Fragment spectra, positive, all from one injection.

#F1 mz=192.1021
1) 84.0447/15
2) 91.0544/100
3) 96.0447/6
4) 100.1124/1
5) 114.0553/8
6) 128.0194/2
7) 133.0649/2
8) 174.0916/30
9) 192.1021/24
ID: Ion formula C11H14NO2+; adduct and structure open. Possibly formed in the source. (p = 1.00). It comes off at 2.2 min.
Assigned peaks: 84.0447 = C4H6NO+; 91.0544 = C7H7+; 96.0447 = C5H6NO+; 114.0553 = C5H8NO2+; 174.0916 = C11H12NO+; 192.1021 = precursor

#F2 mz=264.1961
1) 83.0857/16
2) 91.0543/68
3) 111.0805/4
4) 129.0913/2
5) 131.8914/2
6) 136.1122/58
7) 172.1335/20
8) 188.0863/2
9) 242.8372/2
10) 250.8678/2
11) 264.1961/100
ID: Ion formula C16H26NO2+; adduct and structure open. (p = 0.99). It comes off at 2.1 min.
Assigned peaks: 83.0857 = C6H11+; 91.0543 = C7H7+; 111.0805 = C7H11O+; 136.1122 = C9H14N+; 172.1335 = C9H18NO2+; 264.1961 = precursor

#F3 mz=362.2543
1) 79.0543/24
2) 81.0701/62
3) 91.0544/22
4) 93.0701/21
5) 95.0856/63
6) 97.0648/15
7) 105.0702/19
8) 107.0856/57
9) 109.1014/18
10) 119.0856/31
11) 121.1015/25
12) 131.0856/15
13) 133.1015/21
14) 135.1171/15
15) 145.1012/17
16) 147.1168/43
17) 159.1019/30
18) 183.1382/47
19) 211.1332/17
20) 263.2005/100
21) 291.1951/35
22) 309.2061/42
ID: C18H36NO6+; most likely C18H32O6 as [M+NH4]+. No structure assigned. (p = 0.99). It comes off at 3.0 min.
Assigned peaks: 79.0543 = C6H7+; 81.0701 = C6H9+; 91.0544 = C7H7+; 93.0701 = C7H9+; 95.0856 = C7H11+; 97.0648 = C6H9O+; 105.0702 = C8H9+; 107.0856 = C8H11+; 109.1014 = C8H13+; 119.0856 = C9H11+; 121.1015 = C9H13+; 131.0856 = C10H11+; 133.1015 = C10H13+; 135.1171 = C10H15+; 145.1012 = C11H13+; 147.1168 = C11H15+; 159.1019 = C8H15O3+; 183.1382 = C11H19O2+; 263.2005 = C17H27O2+; 291.1951 = C18H27O3+; 309.2061 = C18H29O4+

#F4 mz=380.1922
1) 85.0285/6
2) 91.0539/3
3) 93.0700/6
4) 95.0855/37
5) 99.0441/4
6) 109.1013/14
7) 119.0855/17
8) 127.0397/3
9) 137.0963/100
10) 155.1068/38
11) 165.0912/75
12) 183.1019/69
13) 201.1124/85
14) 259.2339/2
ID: C16H30NO9+; most likely C16H26O9 as [M+NH4]+. No structure assigned. (p = 0.98). It comes off at 2.5 min.
Assigned peaks: 85.0285 = C4H5O2+; 93.0700 = C7H9+; 95.0855 = C7H11+; 99.0441 = C5H7O2+; 109.1013 = C8H13+; 119.0855 = C9H11+; 137.0963 = C9H13O+; 155.1068 = C9H15O2+; 165.0912 = C10H13O2+; 183.1019 = C10H15O3+; 201.1124 = C10H17O4+

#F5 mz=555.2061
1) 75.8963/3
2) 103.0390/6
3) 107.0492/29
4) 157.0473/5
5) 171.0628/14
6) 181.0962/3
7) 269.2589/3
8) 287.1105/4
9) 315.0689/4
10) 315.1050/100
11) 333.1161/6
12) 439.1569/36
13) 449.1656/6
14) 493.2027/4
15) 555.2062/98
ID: C24H36NaO13+; most likely C24H36O13 as [M+Na]+. No structure assigned. (p = 0.95). It comes off at 2.6 min.
Assigned peaks: 103.0390 = C4H7O3+; 107.0492 = C7H7O+; 157.0473 = C5H10NaO4+; 171.0628 = C6H12NaO4+; 287.1105 = C11H20NaO7+; 315.0689 = C11H16NaO9+; 315.1050 = C12H20NaO8+; 333.1161 = C12H22NaO9+; 439.1569 = C19H28NaO10+; 449.1656 = C19H29O12+; 555.2062 = precursor

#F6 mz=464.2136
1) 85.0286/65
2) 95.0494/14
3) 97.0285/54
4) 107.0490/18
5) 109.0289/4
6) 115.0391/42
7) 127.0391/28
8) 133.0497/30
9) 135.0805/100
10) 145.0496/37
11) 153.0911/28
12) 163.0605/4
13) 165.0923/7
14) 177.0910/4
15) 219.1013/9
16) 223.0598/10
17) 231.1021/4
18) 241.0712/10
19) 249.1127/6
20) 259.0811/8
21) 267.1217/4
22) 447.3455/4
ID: C20H34NO11+; most likely C20H30O11 as [M+NH4]+. No structure assigned. (p = 0.99). It comes off at 2.4 min.
Assigned peaks: 85.0286 = C4H5O2+; 95.0494 = C6H7O+; 97.0285 = C5H5O2+; 107.0490 = C7H7O+; 115.0391 = C5H7O3+; 127.0391 = C6H7O3+; 133.0497 = C5H9O4+; 135.0805 = C9H11O+; 145.0496 = C6H9O4+; 153.0911 = C9H13O2+; 219.1013 = C13H15O3+; 223.0598 = C11H11O5+; 231.1021 = C14H15O3+; 241.0712 = C11H13O6+; 249.1127 = C14H17O4+; 259.0811 = C11H15O7+

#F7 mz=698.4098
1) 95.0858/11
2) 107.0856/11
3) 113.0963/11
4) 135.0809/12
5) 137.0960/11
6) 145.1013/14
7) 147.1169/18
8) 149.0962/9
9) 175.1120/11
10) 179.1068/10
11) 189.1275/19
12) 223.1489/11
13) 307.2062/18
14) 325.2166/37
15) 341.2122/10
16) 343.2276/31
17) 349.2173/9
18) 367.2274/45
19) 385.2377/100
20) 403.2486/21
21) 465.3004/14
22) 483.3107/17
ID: C36H60NO12+; most likely C36H56O12 as [M+NH4]+. No structure assigned. Class: Steroids and steroid derivatives. (p = 1.00). It comes off at 3.0 min.
Assigned peaks: 95.0858 = C7H11+; 107.0856 = C8H11+; 113.0963 = C7H13O+; 135.0809 = C9H11O+; 137.0960 = C9H13O+; 145.1013 = C11H13+; 147.1169 = C11H15+; 149.0962 = C10H13O+; 175.1120 = C12H15O+; 179.1068 = C11H15O2+; 189.1275 = C13H17O+; 223.1489 = C17H19+; 307.2062 = C22H27O+; 325.2166 = C22H29O2+; 341.2122 = C22H29O3+; 343.2276 = C22H31O3+; 349.2173 = C24H29O2+; 367.2274 = C24H31O3+; 385.2377 = C24H33O4+; 403.2486 = C24H35O5+
Candidates for C36H56O12 [M+NH4]+, with the chance of each: 0.11 CC(C)(O)C=CC(O)C(C)(O)C1C(O)CC2(C)C3CC=C4C(CC(OC5OC(CO)C(O)C(O)C5O)C(=O)C4(C)C)C3(C)C(=O)CC12C (in silico); 0.06 CC1(C)C(=O)C(OC2OC(CO)C(O)C(O)C2O)CC2C1=CCC1C2(C)C(=O)CC2(C)C(C3(C)OC(C(C)(C)O)CC3O)C(O)CC12C; 0.04 CC(=CC1CC(C)(O)C2C(CC3(C)C4C(O)C=C5C(CC(OC6OC(CO)C(O)C(O)C6O)C(O)C5(C)C)C4(C)C(=O)CC23C)O1)CO; 0.79 not listed

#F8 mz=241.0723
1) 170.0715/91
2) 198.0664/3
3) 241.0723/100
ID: C12H9N4O2+; most likely C12H8N4O2 as [M+H]+. No structure assigned. (p = 0.92). It comes off at 2.5 min.
Assigned peaks: 170.0715 = C10H8N3+; 241.0723 = precursor
Candidates for C12H8N4O2 [M+H]+, with the chance of each: 0.13 1-phenyllumazine, O=c1[nH]c(=O)n(-c2ccccc2)c2nccnc12; 0.04 O=c1[nH]nc2ccc(n[nH]c1=O)c1ccccc21; 0.83 not listed

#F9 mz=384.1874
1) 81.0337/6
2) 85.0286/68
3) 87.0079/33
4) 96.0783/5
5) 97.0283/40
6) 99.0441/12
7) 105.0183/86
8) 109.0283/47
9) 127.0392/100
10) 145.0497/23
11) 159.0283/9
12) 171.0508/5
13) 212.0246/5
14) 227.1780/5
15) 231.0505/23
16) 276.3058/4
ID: C15H30NO10+; most likely C15H26O10 as [M+NH4]+. No structure assigned. (p = 0.99). It comes off at 2.4 min.
Assigned peaks: 81.0337 = C5H5O+; 85.0286 = C4H5O2+; 87.0079 = C3H3O3+; 97.0283 = C5H5O2+; 99.0441 = C5H7O2+; 105.0183 = C3H5O4+; 109.0283 = C6H5O2+; 127.0392 = C6H7O3+; 145.0497 = C6H9O4+; 159.0283 = C6H7O5+; 171.0508 = C4H11O7+
Candidates for C15H26O10 [M+NH4]+, with the chance of each: 0.19 CCCCOCCOC1OC(COC(=O)CC(=O)O)C(O)C(O)C1O (in silico); 0.81 not listed

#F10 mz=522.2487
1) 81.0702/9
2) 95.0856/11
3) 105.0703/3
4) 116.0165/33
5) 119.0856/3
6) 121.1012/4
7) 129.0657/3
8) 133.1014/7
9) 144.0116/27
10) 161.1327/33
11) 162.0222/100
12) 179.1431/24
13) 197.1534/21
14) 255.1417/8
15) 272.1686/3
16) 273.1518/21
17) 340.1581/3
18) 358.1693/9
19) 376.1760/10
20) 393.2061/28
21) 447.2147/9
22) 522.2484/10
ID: C22H40N3O9S+; most likely C22H39N3O9S as [M+H]+. No structure assigned. Class: Carboxylic acids and derivatives. (p = 0.99). It comes off at 2.8 min.
Assigned peaks: 81.0702 = C6H9+; 95.0856 = C7H11+; 116.0165 = C4H6NOS+; 133.1014 = C10H13+; 144.0116 = C5H6NO2S+; 161.1327 = C12H17+; 162.0222 = C5H8NO3S+; 179.1431 = C12H19O+; 197.1534 = C12H21O2+; 255.1417 = C14H23O2S+; 273.1518 = C14H25O3S+; 358.1693 = C17H28NO5S+; 393.2061 = C17H33N2O6S+; 522.2484 = precursor
Candidates for C22H39N3O9S [M+H]+, with the chance of each: 0.17 NC(CCC(=O)NC(CSC(CCCCCCCCCO)CC(=O)O)C(=O)NCC(=O)O)C(=O)O (in silico); 0.83 not listed

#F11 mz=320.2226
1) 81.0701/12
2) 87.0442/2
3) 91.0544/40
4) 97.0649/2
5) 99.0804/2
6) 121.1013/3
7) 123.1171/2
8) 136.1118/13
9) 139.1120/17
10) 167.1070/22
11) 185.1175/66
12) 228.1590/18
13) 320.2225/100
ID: Ion formula C19H30NO3+; adduct and structure open. (p = 1.00). It comes off at 2.5 min.
Assigned peaks: 81.0701 = C6H9+; 91.0544 = C7H7+; 121.1013 = C9H13+; 136.1118 = C9H14N+; 139.1120 = C9H15O+; 167.1070 = C10H15O2+; 185.1175 = C10H17O3+; 228.1590 = C12H22NO3+; 320.2225 = precursor

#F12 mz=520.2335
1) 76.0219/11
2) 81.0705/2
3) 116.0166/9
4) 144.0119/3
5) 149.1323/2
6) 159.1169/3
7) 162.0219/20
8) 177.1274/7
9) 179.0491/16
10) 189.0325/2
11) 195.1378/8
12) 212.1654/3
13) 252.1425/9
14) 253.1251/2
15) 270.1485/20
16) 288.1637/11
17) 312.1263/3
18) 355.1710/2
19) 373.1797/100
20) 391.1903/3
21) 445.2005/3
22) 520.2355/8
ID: C22H38N3O9S+; most likely C22H37N3O9S as [M+H]+. No structure assigned. (p = 0.92). It comes off at 2.8 min.
Assigned peaks: 76.0219 = C2H6NS+; 116.0166 = C4H6NOS+; 162.0219 = C5H8NO3S+; 177.1274 = C12H17O+; 195.1378 = C12H19O2+; 252.1425 = C14H22NOS+; 288.1637 = C14H26NO3S+; 373.1797 = C17H29N2O5S+; 520.2355 = precursor

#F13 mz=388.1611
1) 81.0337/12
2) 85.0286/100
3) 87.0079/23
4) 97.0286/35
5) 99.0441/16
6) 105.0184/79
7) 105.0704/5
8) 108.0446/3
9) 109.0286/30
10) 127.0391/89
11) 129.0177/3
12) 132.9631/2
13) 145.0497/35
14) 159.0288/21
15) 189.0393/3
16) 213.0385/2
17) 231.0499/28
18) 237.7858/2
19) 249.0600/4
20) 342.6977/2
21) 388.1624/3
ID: C17H26NO9+; most likely C17H22O9 as [M+NH4]+. No structure assigned. Class: Organooxygen compounds. (p = 0.99). It comes off at 2.6 min.
Assigned peaks: 81.0337 = C5H5O+; 85.0286 = C4H5O2+; 87.0079 = C3H3O3+; 97.0286 = C5H5O2+; 99.0441 = C5H7O2+; 105.0184 = C3H5O4+; 105.0704 = C8H9+; 109.0286 = C6H5O2+; 127.0391 = C6H7O3+; 145.0497 = C6H9O4+; 159.0288 = C6H7O5+; 231.0499 = C9H11O7+; 388.1624 = precursor
Candidates for C17H22O9 [M+NH4]+, with the chance of each: 0.15 O=C(O)CC(=O)OCC1OC(OCCc2ccccc2)C(O)C(O)C1O (in silico); 0.85 not listed

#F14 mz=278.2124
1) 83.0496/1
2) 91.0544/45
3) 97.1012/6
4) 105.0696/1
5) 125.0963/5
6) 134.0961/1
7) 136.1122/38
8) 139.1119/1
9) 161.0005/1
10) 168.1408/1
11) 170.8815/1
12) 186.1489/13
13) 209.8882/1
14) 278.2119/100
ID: Ion formula C17H28NO2+; adduct and structure open. (p = 1.00). It comes off at 2.4 min.
Assigned peaks: 91.0544 = C7H7+; 97.1012 = C7H13+; 125.0963 = C8H13O+; 136.1122 = C9H14N+; 186.1489 = C10H20NO2+; 278.2119 = precursor

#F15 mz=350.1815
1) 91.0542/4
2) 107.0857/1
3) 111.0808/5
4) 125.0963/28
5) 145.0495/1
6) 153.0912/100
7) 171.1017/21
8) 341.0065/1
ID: C15H28NO8+; most likely C15H24O8 as [M+NH4]+. No structure assigned. (p = 0.98). It comes off at 2.4 min.
Assigned peaks: 111.0808 = C7H11O+; 125.0963 = C8H13O+; 153.0912 = C9H13O2+; 171.1017 = C9H15O3+

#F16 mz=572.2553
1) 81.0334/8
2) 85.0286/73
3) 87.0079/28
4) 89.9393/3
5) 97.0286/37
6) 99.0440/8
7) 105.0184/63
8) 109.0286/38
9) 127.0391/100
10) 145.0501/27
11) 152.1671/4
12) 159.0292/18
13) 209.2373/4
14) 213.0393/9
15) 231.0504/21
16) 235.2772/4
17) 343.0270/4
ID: C23H42NO15+; most likely C23H38O15 as [M+NH4]+. No structure assigned. (p = 0.99). It comes off at 3.0 min.
Assigned peaks: 81.0334 = C5H5O+; 85.0286 = C4H5O2+; 87.0079 = C3H3O3+; 97.0286 = C5H5O2+; 99.0440 = C5H7O2+; 105.0184 = C3H5O4+; 109.0286 = C6H5O2+; 127.0391 = C6H7O3+; 145.0501 = C6H9O4+; 159.0292 = C6H7O5+; 213.0393 = C9H9O6+; 231.0504 = C9H11O7+

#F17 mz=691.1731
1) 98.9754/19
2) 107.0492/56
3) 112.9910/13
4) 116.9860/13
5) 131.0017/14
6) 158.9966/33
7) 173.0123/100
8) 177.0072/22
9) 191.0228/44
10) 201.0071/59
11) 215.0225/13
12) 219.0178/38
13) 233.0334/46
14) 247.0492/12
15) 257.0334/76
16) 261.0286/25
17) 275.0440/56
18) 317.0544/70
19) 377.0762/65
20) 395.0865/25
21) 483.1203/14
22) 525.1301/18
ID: Not annotated. It comes off at 2.1 min.

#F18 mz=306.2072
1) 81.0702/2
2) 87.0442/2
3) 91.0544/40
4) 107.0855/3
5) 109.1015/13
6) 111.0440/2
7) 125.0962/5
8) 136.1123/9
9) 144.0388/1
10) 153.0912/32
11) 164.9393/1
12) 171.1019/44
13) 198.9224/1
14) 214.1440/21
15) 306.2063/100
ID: Ion formula C18H28NO3+; adduct and structure open. Class: Benzene and substituted derivatives. (p = 0.99). It comes off at 2.3 min.
Assigned peaks: 81.0702 = C6H9+; 87.0442 = C4H7O2+; 91.0544 = C7H7+; 107.0855 = C8H11+; 109.1015 = C8H13+; 111.0440 = C6H7O2+; 125.0962 = C8H13O+; 136.1123 = C9H14N+; 153.0912 = C9H13O2+; 171.1019 = C9H15O3+; 214.1440 = C11H20NO3+; 306.2063 = precursor

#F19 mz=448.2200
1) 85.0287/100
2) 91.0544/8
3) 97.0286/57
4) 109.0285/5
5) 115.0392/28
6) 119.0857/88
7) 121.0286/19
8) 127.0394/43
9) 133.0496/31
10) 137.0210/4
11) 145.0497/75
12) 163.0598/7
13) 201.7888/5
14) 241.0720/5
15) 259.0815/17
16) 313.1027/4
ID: C20H34NO10+; most likely C20H30O10 as [M+NH4]+. No structure assigned. (p = 1.00). It comes off at 2.5 min.
Assigned peaks: 85.0287 = C4H5O2+; 91.0544 = C7H7+; 97.0286 = C5H5O2+; 109.0285 = C6H5O2+; 115.0392 = C5H7O3+; 119.0857 = C9H11+; 121.0286 = C7H5O2+; 127.0394 = C6H7O3+; 133.0496 = C5H9O4+; 145.0497 = C6H9O4+; 163.0598 = C6H11O5+; 259.0815 = C11H15O7+
Candidates for C20H30O10 [M+NH4]+, with the chance of each: 0.09 CC(COC1OC(COC2OCC(O)C(O)C2O)C(O)C(O)C1O)c1ccccc1 (in silico); 0.03 OC1COC(OCC2OC(OCCCc3ccccc3)C(O)C(O)C2O)C(O)C1O (in silico); 0.88 not listed

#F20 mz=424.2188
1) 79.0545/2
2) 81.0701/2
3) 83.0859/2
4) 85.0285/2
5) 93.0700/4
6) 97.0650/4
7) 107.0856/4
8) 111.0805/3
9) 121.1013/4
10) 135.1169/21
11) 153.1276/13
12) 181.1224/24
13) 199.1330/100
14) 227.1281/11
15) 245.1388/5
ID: C18H34NO10+; most likely C18H30O10 as [M+NH4]+. No structure assigned. Class: Fatty Acyls. (p = 0.92). It comes off at 2.6 min.
Assigned peaks: 93.0700 = C7H9+; 107.0856 = C8H11+; 121.1013 = C9H13+; 135.1169 = C10H15+; 153.1276 = C10H17O+; 181.1224 = C11H17O2+; 199.1330 = C11H19O3+; 227.1281 = C12H19O4+; 245.1388 = C12H21O5+

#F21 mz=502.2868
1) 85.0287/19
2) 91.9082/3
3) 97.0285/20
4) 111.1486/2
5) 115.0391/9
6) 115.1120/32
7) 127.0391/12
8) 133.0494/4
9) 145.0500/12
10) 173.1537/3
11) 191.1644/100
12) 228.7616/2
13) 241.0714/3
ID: C21H44NO12+; most likely C21H40O12 as [M+NH4]+. No structure assigned. (p = 0.95). It comes off at 2.6 min.
Assigned peaks: 85.0287 = C4H5O2+; 97.0285 = C5H5O2+; 115.0391 = C5H7O3+; 115.1120 = C7H15O+; 127.0391 = C6H7O3+; 145.0500 = C6H9O4+; 191.1644 = C10H23O3+

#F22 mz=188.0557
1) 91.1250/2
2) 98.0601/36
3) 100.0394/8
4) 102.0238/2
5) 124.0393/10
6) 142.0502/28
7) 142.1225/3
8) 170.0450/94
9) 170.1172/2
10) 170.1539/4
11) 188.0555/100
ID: Ion formula C7H10NO5+; adduct and structure open. (p = 1.00). It comes off at 2.2 min.
Assigned peaks: 98.0601 = C5H8NO+; 100.0394 = C4H6NO2+; 124.0393 = C6H6NO2+; 142.0502 = C6H8NO3+; 170.0450 = C7H8NO4+; 188.0555 = precursor

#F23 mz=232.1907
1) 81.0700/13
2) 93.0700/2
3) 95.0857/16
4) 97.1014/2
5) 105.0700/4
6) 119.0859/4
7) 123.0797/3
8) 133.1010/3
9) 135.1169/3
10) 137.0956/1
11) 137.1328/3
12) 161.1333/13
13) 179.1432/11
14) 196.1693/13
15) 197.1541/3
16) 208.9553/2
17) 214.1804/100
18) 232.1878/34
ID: C12H26NO3+; most likely C12H25NO3 as [M+H]+. No structure assigned. (p = 0.86). It comes off at 2.2 min.
Assigned peaks: 81.0700 = C6H9+; 95.0857 = C7H11+; 161.1333 = C12H17+; 179.1432 = C12H19O+; 196.1693 = C12H22NO+; 214.1804 = C12H24NO2+

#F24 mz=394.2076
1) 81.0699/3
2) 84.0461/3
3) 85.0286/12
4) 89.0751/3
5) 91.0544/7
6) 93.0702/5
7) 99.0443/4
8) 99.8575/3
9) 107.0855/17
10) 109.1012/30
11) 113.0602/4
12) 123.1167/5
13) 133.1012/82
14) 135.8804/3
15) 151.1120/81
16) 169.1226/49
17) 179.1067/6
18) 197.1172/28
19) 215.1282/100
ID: C17H32NO9+; most likely C17H28O9 as [M+NH4]+. No structure assigned. (p = 0.96). It comes off at 2.9 min.
Assigned peaks: 85.0286 = C4H5O2+; 91.0544 = C7H7+; 93.0702 = C7H9+; 99.0443 = C5H7O2+; 107.0855 = C8H11+; 109.1012 = C8H13+; 113.0602 = C6H9O2+; 123.1167 = C9H15+; 133.1012 = C10H13+; 151.1120 = C10H15O+; 169.1226 = C10H17O2+; 179.1067 = C11H15O2+; 197.1172 = C11H17O3+; 215.1282 = C11H19O4+

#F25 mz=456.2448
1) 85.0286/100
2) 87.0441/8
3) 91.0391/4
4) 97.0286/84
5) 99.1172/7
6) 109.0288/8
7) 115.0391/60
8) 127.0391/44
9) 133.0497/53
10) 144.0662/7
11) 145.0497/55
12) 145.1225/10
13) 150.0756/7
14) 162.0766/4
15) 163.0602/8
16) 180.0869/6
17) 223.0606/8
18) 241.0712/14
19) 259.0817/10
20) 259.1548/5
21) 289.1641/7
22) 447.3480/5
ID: Level 3: related to the [M+NH4]+ ion of 3-Hexenylvicianoside, CCC=CCCOC1OC(COC2OCC(O)C(O)C2O)C(O)C(O)C1O, with +C2H4O (+44.0262 Da). So [M+NH4]+ of C19H34O11. Treat the relationship as a lead only. It comes off at 2.8 min.
Assigned peaks: 85.0286 = C4H5O2+; 91.0391 = C3H7O3+; 97.0286 = C5H5O2+; 109.0288 = C6H5O2+; 115.0391 = C5H7O3+; 127.0391 = C6H7O3+; 133.0497 = C5H9O4+; 145.0497 = C6H9O4+; 145.1225 = C8H17O2+; 150.0756 = C5H12NO4+; 163.0602 = C6H11O5+; 223.0606 = C11H11O5+; 241.0712 = C11H13O6+; 259.1548 = C13H23O5+; 289.1641 = C14H25O6+

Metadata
Species: Cucumis melo
MS platform: Q Exactive
Study design: Melon roots were inoculated with Pseudomonas and Bacillus strains, including Bacillus velezensis FZB42 and mutants lacking lipopeptide or biofilm genes. Roots were sampled after 5 days in three root sections (start, middle, end) and compared with uninoculated controls.
Sample metadata: material: root, end section; time: 5 days; treatment: uninoculated control
Project: bacterized roots
Repository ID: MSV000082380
